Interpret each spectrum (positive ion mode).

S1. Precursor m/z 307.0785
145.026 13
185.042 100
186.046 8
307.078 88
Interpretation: C13H16NaO7+; most likely C13H16O7 as [M+Na]+. No structure assigned. Estimated probability 0.97. Retention 1.8 min.
Structure candidates for C13H16O7 [M+Na]+, most likely first: Benzoyl-beta-D-glucoside, O=C(OC1OC(CO)C(O)C(O)C1O)c1ccccc1 (0.28) | Helicin, O=Cc1ccccc1OC1OC(CO)C(O)C(O)C1O (0.21) | Helicid, O=Cc1ccc(OC2OC(CO)C(O)C(O)C2O)cc1 (0.04) | none of these (0.47)
Peak assignments: 145.026: C7H6NaO2+ | 185.042: C6H10NaO5+ | 307.078: C13H16NaO7+ (precursor)

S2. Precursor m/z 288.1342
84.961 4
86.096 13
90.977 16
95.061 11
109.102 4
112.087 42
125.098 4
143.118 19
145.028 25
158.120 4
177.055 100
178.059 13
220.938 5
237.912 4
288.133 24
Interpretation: Ion formula C15H18N3O3+; adduct and structure open. Estimated probability 1.00. Retention 1.8 min.
Peak assignments: 86.096: C5H12N+ | 95.061: C5H7N2+ | 112.087: C5H10N3+ | 145.028: C9H5O2+ | 177.055: C10H9O3+ | 288.133: C15H18N3O3+ (precursor)

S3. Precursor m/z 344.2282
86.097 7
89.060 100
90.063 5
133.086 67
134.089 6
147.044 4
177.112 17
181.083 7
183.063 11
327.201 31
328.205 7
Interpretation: Best structure, with high confidence: heptaethylene glycol, OCCOCCOCCOCCOCCOCCOCCO (C14H30O8, [M+NH4]+). Likely class: Organooxygen compounds. Estimated probability 0.95. Retention 1.8 min.
Structure candidates for C14H30O8 [M+NH4]+, most likely first: heptaethylene glycol, OCCOCCOCCOCCOCCOCCOCCO (0.95) | none of these (0.05)
Peak assignments: 89.060: C4H9O2+ (*CCOCCO) | 133.086: C6H13O3+ (*CCOCCOCCO) | 147.044: C9H7O2+ | 177.112: C8H17O4+ (*CCOCCOCCOCCO) | 327.201: C14H31O8+ (loss of NH3)

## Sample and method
Source: Zea mays
MS platform: Q-Exactive
Preparation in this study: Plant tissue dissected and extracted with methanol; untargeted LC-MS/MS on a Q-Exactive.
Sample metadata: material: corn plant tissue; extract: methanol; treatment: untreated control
Study: Corn-Bacillus Interaction V
